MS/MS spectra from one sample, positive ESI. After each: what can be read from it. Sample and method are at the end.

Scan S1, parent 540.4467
89.0592 : 100, 133.0851 : 77, 177.1120 : 25, 71.0851 : 22 [C5H11+], 107.0697 : 13 [C4H11O3+], 130.0858 : 11, 237.9127 : 10, 424.2994 : 10, 137.0983 : 9, 442.4327 : 9, 355.2115 : 8, 85.1011 : 8 [C6H13+], 135.0783 : 7, 130.9324 : 7, 215.9726 : 6, 97.1004 : 6 [C7H13+], 193.0437 : 6, 144.9062 : 6, 142.1203 : 6, 188.8300 : 6, 91.0747 : 6 [C4H11O2+], 109.0559 : 6, 171.0088 : 6
Call: C28H62NO8+; most likely C28H58O8 as [M+NH4]+. No structure assigned. Class: Organooxygen compounds. Retention time: 10.8 min.
Chance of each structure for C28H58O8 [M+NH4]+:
  CCCCCCCCCCCCCCOCCOCCOCCOCCOCCOCCOCCO (53%)
  other (47%)

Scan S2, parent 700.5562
89.0591 : 100 [C4H9O2+], 133.0852 : 77, 177.1112 : 20 [C8H17O4+], 85.1006 : 19 [C6H13+], 71.0850 : 17 [C5H11+], 107.0696 : 11 [C4H11O3+], 117.0903 : 11 [C6H13O2+], 57.0694 : 9 [C4H9+], 87.0435 : 8 [C4H7O2+], 130.0856 : 8, 73.0643 : 7 [C4H9O+], 97.1005 : 5 [C7H13+], 111.1162 : 5 [C8H15+], 151.0958 : 4 [C6H15O4+], 131.0692 : 4 [C6H11O3+], 83.0849 : 4, 135.1012 : 3, 125.1321 : 2, 113.1319 : 2, 175.0957 : 2, 99.1163 : 2, 484.2779 : 1, 231.2085 : 1, 280.9136 : 1, 173.8727 : 1, 119.9743 : 1, 221.1391 : 1, 522.6519 : 1, 359.0897 : 1, 102.0279 : 1, 379.7732 : 1, 156.8010 : 1, 91.0745 : 1, 300.9413 : 1, 438.8337 : 1, 172.2242 : 1
Call: C36H78NO11+; most likely C36H74O11 as [M+NH4]+. No structure assigned. Class: Organooxygen compounds. Retention time: 11.2 min.
Chance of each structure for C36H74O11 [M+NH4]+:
  CCCCCCCCCCCCCCCCOCCOCCOCCOCCOCCOCCOCCOCCOCCOCCO (50%)
  other (50%)

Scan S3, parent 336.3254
319.2981 : 100 [C22H39O+ loss of NH3], 336.3246 : 68 [C22H42NO+ (precursor)], 301.2878 : 66 [C22H37+ loss of H2O + NH3], 109.1005 : 25 [C8H13+], 95.0850 : 23 [C7H11+], 81.0694 : 19 [C6H9+], 123.1161 : 18 [C9H15+], 97.1006 : 17 [C7H13+], 83.0850 : 15 [C6H11+], 121.1003 : 14 [C9H13+], 111.1161 : 13 [C8H15+], 137.1320 : 12 [C10H17+ loss of C12H25NO], 135.1160 : 11 [C10H15+], 147.1163 : 10 [C11H15+ loss of C11H27NO], 133.1006 : 10, 114.0906 : 10 [C6H12NO+], 149.1318 : 10 [C11H17+ loss of C11H25NO], 161.1317 : 9 [C12H17+ loss of C10H25NO], 142.1221 : 9 [C8H16NO+ loss of C14H26], 156.1379 : 9 [C9H18NO+ loss of C13H24], 175.1472 : 8 [C13H19+ loss of C9H23NO], 151.1479 : 8 [C11H19+ loss of C11H23NO], 128.1064 : 8 [C7H14NO+], 69.0694 : 8 [C5H9+], 205.1944 : 7 [C15H25+ loss of C7H17NO], 240.2317 : 7 [C15H30NO+ loss of C7H12], 163.1479 : 7 [C12H19+ loss of C10H23NO], 100.0750 : 7 [C5H10NO+], 219.2097 : 6 [C16H27+ loss of C6H15NO], 165.1634 : 6 [C12H21+ loss of C10H21NO], 235.2409 : 6 [C17H31+ loss of C5H11NO], 170.1530 : 6 [C10H20NO+ loss of C12H22], 254.2464 : 6 [C16H32NO+ loss of C6H10], 277.2876 : 5 [C20H37+ loss of C2H5NO], 203.1794 : 5, 207.2112 : 5
Call: Composition C22H42NO+; not identified further. Retention time: 11.1 min.

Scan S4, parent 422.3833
89.0591 : 100, 133.0852 : 75, 195.1215 : 61 [C8H19O5+], 397.1144 : 23, 151.0965 : 21 [C6H15O4+], 85.1011 : 19 [C6H13+], 417.1405 : 18, 71.0854 : 15 [C5H11+], 107.0706 : 15 [C4H11O3+], 87.0439 : 14 [C4H7O2+], 404.3631 : 14, 130.0857 : 8, 109.1011 : 7 [C8H13+], 177.1117 : 7, 206.9872 : 7, 240.8766 : 7, 390.7542 : 7, 202.0030 : 7, 260.8228 : 6, 292.7982 : 6, 76.1060 : 6, 59.9696 : 6
Call: Composition C23H52NO5+; not identified further. This ion alone may not settle the call. Retention time: 11.1 min.

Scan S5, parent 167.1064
167.1057 : 100 [C10H15O2+ (precursor)], 149.0955 : 25 [C10H13O+ loss of H2O], 125.0954 : 15 [C8H13O+ loss of C2H2O], 79.0540 : 13 [C6H7+ loss of C4H8O2], 139.0743 : 11 [C8H11O2+ loss of C2H4], 139.0385 : 10, 121.1001 : 9 [C9H13+ loss of CH2O2], 109.0645 : 9 [C7H9O+ loss of C3H6O], 149.0588 : 8, 111.0433 : 7 [C6H7O2+ loss of C4H8], 107.0855 : 7 [C8H11+ loss of C2H4O2], 125.0586 : 6 [C7H9O2+ loss of C3H6], 96.1124 : 4, 149.0227 : 4, 121.0638 : 4 [C8H9O+ loss of C2H6O], 131.0845 : 4 [C10H11+ loss of 2 H2O], 74.8905 : 4, 85.0277 : 3 [C4H5O2+ loss of C6H10], 59.9771 : 3, 57.9713 : 3
Call: Composition C10H15O2+; not identified further. Retention time: 15.8 min.

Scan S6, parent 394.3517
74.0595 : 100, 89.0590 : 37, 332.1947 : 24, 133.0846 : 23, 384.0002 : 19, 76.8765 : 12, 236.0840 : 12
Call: Composition C21H48NO5+; not identified further. This ion alone may not settle the call. Retention time: 11.9 min.

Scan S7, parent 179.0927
137.0816 : 100 [C6H9N4+ loss of C2H2O], 179.0913 : 40 [C8H11N4O+ (precursor)], 95.0598 : 4 [C5H7N2+ loss of C3H4N2O], 161.0570 : 2, 120.0547 : 2, 155.9731 : 2, 73.8798 : 1, 119.0843 : 1
Call: Composition C8H11N4O+; not identified further. Retention time: 15.4 min.

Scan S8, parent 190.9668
190.9655 : 100 [C7H5Cl2O2+ (precursor)], 172.9550 : 42 [C7H3Cl2O+ loss of H2O], 146.9758 : 11 [C6H5Cl2+ loss of CO2], 129.0092 : 4, 86.9990 : 2 [C4H4Cl+ loss of C3HClO2], 173.0581 : 1, 80.9390 : 1, 180.9847 : 1, 82.9231 : 1, 75.0479 : 1, 117.9007 : 1, 65.9717 : 1, 92.1155 : 1, 137.8450 : 1, 59.9005 : 1, 51.0225 : 1, 56.0407 : 1
Call: C7H5Cl2O2+; most likely C7H4Cl2O2 as [M+H]+. No structure assigned. Class: Benzene and substituted derivatives. Retention time: 15.5 min.
Chance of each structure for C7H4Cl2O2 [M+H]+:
  2,4-Dichlorobenzoic acid, O=C(O)c1ccc(Cl)cc1Cl (32%)
  2,6-dichlorobenzoic acid, O=C(O)c1c(Cl)cccc1Cl (10%)
  2,5-dichlorobenzoic acid, O=C(O)c1cc(Cl)ccc1Cl (9%)
  3,4-dichlorobenzoic acid, O=C(O)c1ccc(Cl)c(Cl)c1 (5%)
  2,3-dichlorobenzoic acid, O=C(O)c1cccc(Cl)c1Cl (5%)
  other (39%)

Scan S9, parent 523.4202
89.0591 : 100, 133.0852 : 64, 71.0850 : 19 [C5H11+], 85.1006 : 18 [C6H13+], 177.1113 : 12, 107.0697 : 12 [C4H11O3+], 57.0695 : 9 [C4H9+], 130.0855 : 8, 87.0434 : 5 [C4H7O2+], 97.1005 : 4 [C7H13+], 117.0906 : 4 [C6H13O2+], 73.0643 : 3, 83.0848 : 3, 69.0694 : 2, 99.1156 : 2, 111.1163 : 2, 151.0960 : 2, 113.1318 : 1, 95.0847 : 1, 195.1226 : 1, 135.1009 : 1, 283.1751 : 1, 131.0695 : 1, 127.1478 : 1
Call: Composition C28H59O8+; not identified further. Class: Organooxygen compounds. Retention time: 10.8 min.

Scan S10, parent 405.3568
89.0591 : 100, 133.0852 : 54, 195.1218 : 19 [C8H19O5+], 71.0850 : 18 [C5H11+], 85.1006 : 18 [C6H13+], 107.0696 : 17 [C4H11O3+], 151.0958 : 12 [C6H15O4+], 57.0694 : 9 [C4H9+], 177.1115 : 8, 130.0855 : 8, 90.0623 : 8, 134.0885 : 7, 97.1005 : 4, 196.1253 : 4, 83.0849 : 3, 73.0642 : 3, 69.0693 : 2, 86.1039 : 2, 111.1163 : 2, 72.0882 : 2, 99.1161 : 2, 87.0434 : 2, 152.0988 : 2, 108.0731 : 1, 178.1149 : 1
Call: C23H49O5+; most likely C23H48O5 as [M+H]+. No structure assigned. Class: Organooxygen compounds. Retention time: 11.1 min.
Chance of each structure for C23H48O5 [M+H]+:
  2-[2-[2-(2-pentadecoxyethoxy)ethoxy]ethoxy]ethanol, CCCCCCCCCCCCCCCOCCOCCOCCOCCO (30%)
  CC(C)CCCC(C)CCCC(C)CCOCCOCCOCCOCCO (4%)
  other (66%)

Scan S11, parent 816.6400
89.0591 : 100 [C4H9O2+], 133.0852 : 73, 177.1115 : 19 [C8H17O4+], 85.1006 : 14 [C6H13+], 87.0435 : 12 [C4H7O2+], 117.0903 : 9 [C6H13O2+], 97.1007 : 9 [C7H13+], 130.0852 : 7, 111.1164 : 7 [C8H15+], 107.0697 : 6 [C4H11O3+], 83.0850 : 5 [C6H11+], 131.0696 : 3, 125.1319 : 3, 99.1160 : 3, 385.1794 : 3, 135.1006 : 2, 71.0849 : 2, 151.0961 : 2, 389.2214 : 2, 91.0748 : 2, 175.0951 : 2, 375.8840 : 2, 115.0747 : 1, 541.9930 : 1, 156.0331 : 1, 393.0452 : 1, 57.0694 : 1, 74.1079 : 1, 103.0747 : 1, 775.5773 : 1, 283.1749 : 1, 360.3849 : 1, 174.1103 : 1, 59.9235 : 1
Call: C42H90NO13+; most likely C42H86O13 as [M+NH4]+. No structure assigned. Class: Organooxygen compounds. Retention time: 11.7 min.
Chance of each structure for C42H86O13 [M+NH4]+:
  CCCCCCCCCCCCCCCCCCOCCOCCOCCOCCOCCOCCOCCOCCOCCOCCOCCOCCO (49%)
  other (51%)

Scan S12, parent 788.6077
89.0590 : 100 [C4H9O2+], 133.0851 : 85, 115.0746 : 55 [C6H11O2+], 71.0850 : 19 [C5H11+], 177.1113 : 18 [C8H17O4+], 85.1005 : 16 [C6H13+], 183.1731 : 14 [C12H23O+], 87.0435 : 13 [C4H7O2+], 117.0901 : 12 [C6H13O2+], 57.0695 : 11 [C4H9+], 97.1005 : 11 [C7H13+], 107.0693 : 10 [C4H11O3+], 130.0855 : 8, 73.0642 : 7 [C4H9O+], 111.1164 : 7 [C8H15+], 97.0639 : 4 [C6H9O+], 83.0850 : 4 [C6H11+], 131.0697 : 4, 109.1005 : 4, 69.0695 : 4, 95.0847 : 4, 99.1163 : 3, 395.6883 : 3, 229.1441 : 2, 637.6246 : 2, 662.0072 : 2, 67.0540 : 2, 723.4588 : 2, 604.1941 : 2, 146.8543 : 2, 167.8611 : 2, 362.9932 : 2, 219.2415 : 2, 186.0940 : 2, 56.9985 : 2, 670.7794 : 2
Call: C40H86NO13+; most likely C40H82O13 as [M+NH4]+. No structure assigned. Class: Organooxygen compounds. Retention time: 11.2 min.
Chance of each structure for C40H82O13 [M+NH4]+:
  CCCCCCCCCCCCCCCCOCCOCCOCCOCCOCCOCCOCCOCCOCCOCCOCCOCCO (30%)
  other (70%)

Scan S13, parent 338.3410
338.3406 : 100 [C22H44NO+ (precursor)], 303.3038 : 43 [C22H39+ loss of H2O + NH3], 321.3141 : 39 [C22H41O+ loss of NH3], 97.1006 : 31 [C7H13+], 83.0850 : 23 [C6H11+], 111.1163 : 20 [C8H15+], 114.0907 : 19 [C6H12NO+], 149.1320 : 19 [C11H17+ loss of C11H27NO], 135.1163 : 19 [C10H15+], 95.0850 : 18 [C7H11+], 109.1006 : 16 [C8H13+], 128.1064 : 15 [C7H14NO+], 163.1476 : 13 [C12H19+ loss of C10H25NO], 121.1006 : 13 [C9H13+], 81.0694 : 12 [C6H9+], 142.1222 : 12 [C8H16NO+ loss of C14H28], 100.0751 : 11 [C5H10NO+], 69.0695 : 11 [C5H9+], 111.0799 : 10 [C7H11O+], 123.1162 : 10 [C9H15+], 125.0955 : 10 [C8H13O+], 322.3173 : 9, 304.3072 : 9, 125.1318 : 9 [C9H17+], 71.0851 : 9 [C5H11+], 156.1378 : 9 [C9H18NO+ loss of C13H26], 139.1112 : 9 [C9H15O+ loss of C13H29N], 177.1634 : 8 [C13H21+ loss of C9H23NO], 170.1533 : 8 [C10H20NO+ loss of C12H24], 85.1007 : 8 [C6H13+], 184.1691 : 7 [C11H22NO+ loss of C11H22], 153.1269 : 7 [C10H17O+ loss of C12H27N], 97.0643 : 7 [C6H9O+], 137.1320 : 6 [C10H17+], 198.1846 : 6 [C12H24NO+ loss of C10H20], 212.2006 : 6 [C13H26NO+ loss of C9H18]
Call: Composition C22H44NO+; not identified further. Class: Fatty Acyls. Retention time: 10.9 min.

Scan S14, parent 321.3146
321.3136 : 100 [C22H41O+ (precursor)], 303.3033 : 25 [C22H39+ loss of H2O], 97.1005 : 17 [C7H13+], 83.0850 : 13 [C6H11+], 95.0849 : 12 [C7H11+], 111.1162 : 11 [C8H15+], 109.1005 : 11 [C8H13+], 135.1161 : 7 [C10H15+ loss of C12H26O], 69.0693 : 7 [C5H9+], 81.0693 : 7 [C6H9+], 123.1161 : 7 [C9H15+ loss of C13H26O], 149.1318 : 6 [C11H17+ loss of C11H24O], 121.1005 : 5 [C9H13+], 125.1320 : 4 [C9H17+ loss of C13H24O], 71.0849 : 4 [C5H11+], 163.1473 : 4 [C12H19+ loss of C10H22O], 137.1320 : 3 [C10H17+ loss of C12H24O], 85.1006 : 3 [C6H13+], 57.0694 : 2 [C4H9+], 177.1622 : 2 [C13H21+ loss of C9H20O], 151.1470 : 2 [C11H19+ loss of C11H22O], 97.0641 : 2 [C6H9O+], 111.0798 : 2 [C7H11O+], 107.0849 : 2 [C8H11+], 67.0536 : 2 [C5H7+], 139.1112 : 2 [C9H15O+ loss of C13H26], 247.2407 : 2 [C18H31+ loss of C4H10O], 191.1789 : 2 [C14H23+ loss of C8H18O], 165.1631 : 2 [C12H21+ loss of C10H20O], 99.0795 : 2 [C6H11O+], 221.2245 : 2 [C16H29+ loss of C6H12O], 125.0953 : 2 [C8H13O+ loss of C14H28], 233.2263 : 1, 205.1949 : 1 [C15H25+ loss of C7H16O], 219.2099 : 1 [C16H27+ loss of C6H14O], 153.1268 : 1 [C10H17O+ loss of C12H24]
Call: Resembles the [M+H-H2O]+ spectrum of FA 18:1 (m/z 265.2526); the precursor differs by +C4H8. Ion formula C22H41O+. Likely change: C4H8 more (longer chain). Retention time: 11.7 min.

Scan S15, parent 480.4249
89.0591 : 100, 133.0851 : 89, 239.1477 : 21 [C10H23O6+], 85.1005 : 18 [C6H13+], 177.1111 : 16, 71.0850 : 16 [C5H11+], 151.0957 : 11 [C6H15O4+], 107.0694 : 10 [C4H11O3+], 195.1220 : 9 [C8H19O5+], 57.0694 : 8 [C4H9+], 130.0857 : 7, 83.0845 : 5 [C6H11+], 97.1004 : 5 [C7H13+], 111.1162 : 4, 99.1160 : 4, 73.0642 : 3, 159.1201 : 3, 158.1162 : 3, 69.0691 : 3, 113.1317 : 3, 87.0433 : 3, 463.4025 : 2, 117.0903 : 2, 221.1358 : 2, 141.1629 : 2, 140.1063 : 2, 185.2246 : 2, 407.3521 : 2, 311.9282 : 1, 168.2128 : 1, 392.1651 : 1, 125.1320 : 1, 93.0242 : 1, 305.7218 : 1, 142.0102 : 1, 95.0849 : 1
Call: C26H58NO6+; most likely C26H54O6 as [M+NH4]+. No structure assigned. Class: Organooxygen compounds. Retention time: 11.3 min.
Chance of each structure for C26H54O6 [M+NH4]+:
  2-[2-[2-[2-(2-hexadecoxyethoxy)ethoxy]ethoxy]ethoxy]ethanol, CCCCCCCCCCCCCCCCOCCOCCOCCOCCOCCO (48%)
  other (52%)

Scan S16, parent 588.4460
313.2359 : 100 [C18H33O4+], 201.1113 : 22 [C10H17O4+], 147.0644 : 18 [C6H11O4+], 129.0538 : 14 [C6H9O3+], 227.1268 : 7 [C12H19O4+], 101.0589 : 6 [C5H9O2+], 383.3146 : 6 [C23H43O4+], 315.1778 : 5 [C16H27O6+], 257.2104 : 3, 189.1115 : 3, 483.3637 : 2, 125.0959 : 2, 183.1017 : 2, 313.1852 : 2, 111.0435 : 2, 71.0853 : 1
Call: C32H62NO8+; most likely C32H58O8 as [M+NH4]+. No structure assigned. Retention time: 11.5 min.

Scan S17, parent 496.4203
133.0854 : 100, 89.0592 : 87, 283.1742 : 38 [C12H27O7+], 177.1116 : 28, 107.0697 : 11 [C4H11O3+], 239.1481 : 9 [C10H23O6+], 195.1224 : 8 [C8H19O5+], 71.0851 : 7 [C5H11+], 85.1007 : 7 [C6H13+], 130.0859 : 6, 151.0959 : 5 [C6H15O4+], 57.0695 : 3, 254.2462 : 2, 87.0434 : 2, 134.0889 : 2, 284.1773 : 2, 131.0703 : 1, 73.0646 : 1, 221.1369 : 1, 99.1166 : 1
Call: C26H58NO7+; most likely C26H54O7 as [M+NH4]+. No structure assigned. Class: Organooxygen compounds. Retention time: 10.7 min.
Chance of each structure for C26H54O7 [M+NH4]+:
  3,6,9,12,15,18-Hexaoxadotriacontan-1-ol, CCCCCCCCCCCCCCOCCOCCOCCOCCOCCOCCO (30%)
  CCCCCCCCCCCCC(C)OCCOCCOCCOCCOCCOCCO (in silico) (7%)
  other (63%)

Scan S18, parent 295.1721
135.0798 : 100 [C9H11O+ loss of C8H16OS], 165.0362 : 45 [C9H9OS+ loss of C8H18O], 277.1609 : 32 [C17H25OS+ loss of H2O], 133.0643 : 31 [C9H9O+ loss of C8H18OS], 151.0747 : 26 [C9H11O2+ loss of C8H16S], 179.0518 : 22 [C10H11OS+ loss of C7H16O], 167.0517 : 20 [C9H11OS+ loss of C8H16O], 134.0719 : 18 [C9H10O+•], 295.1727 : 12 [C17H27O2S+ (precursor)], 105.0693 : 5 [C8H9+ loss of C9H18O2S], 143.0880 : 4 [C8H15S+ loss of C9H12O2], 69.0697 : 4, 183.0476 : 2, 161.0965 : 2, 87.0262 : 2, 229.1586 : 2, 143.0201 : 2, 54.0500 : 1, 69.9173 : 1, 80.8849 : 1, 180.0526 : 1, 131.9925 : 1, 69.9864 : 1, 153.9581 : 1, 58.9669 : 1
Call: Best ion formula, uncertain: C17H27O2S+. Retention time: 11.4 min.

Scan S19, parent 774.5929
89.0592 : 100 [C4H9O2+], 133.0854 : 73, 177.1116 : 23 [C8H17O4+], 85.1007 : 23 [C6H13+], 71.0851 : 19 [C5H11+], 87.0436 : 12 [C4H7O2+], 117.0904 : 10 [C6H13O2+], 130.0855 : 9, 107.0695 : 9 [C4H11O3+], 57.0695 : 8 [C4H9+], 97.1006 : 7 [C7H13+], 73.0643 : 6 [C4H9O+], 131.0697 : 4 [C6H11O3+], 83.0849 : 4, 111.1162 : 3, 99.1162 : 2, 175.0949 : 2, 69.0696 : 2, 211.2402 : 2, 115.0747 : 1, 602.5505 : 1, 69.0904 : 1, 151.0955 : 1, 161.1164 : 1, 180.9719 : 1, 123.0796 : 1, 413.6787 : 1, 595.7991 : 1, 127.1480 : 1, 457.1584 : 1, 166.8967 : 1, 390.1503 : 1, 255.2675 : 1, 758.4164 : 1, 618.1708 : 1, 65.9934 : 1
Call: C39H84NO13+; most likely C39H80O13 as [M+NH4]+. No structure assigned. Class: Organooxygen compounds. Retention time: 10.9 min.
Chance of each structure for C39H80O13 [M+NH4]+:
  CCCCCCCCCCCCCCCOCCOCCOCCOCCOCCOCCOCCOCCOCCOCCOCCOCCO (49%)
  other (51%)

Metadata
MS platform: LTQ Orbitrap Elite
Run type: blank
Method: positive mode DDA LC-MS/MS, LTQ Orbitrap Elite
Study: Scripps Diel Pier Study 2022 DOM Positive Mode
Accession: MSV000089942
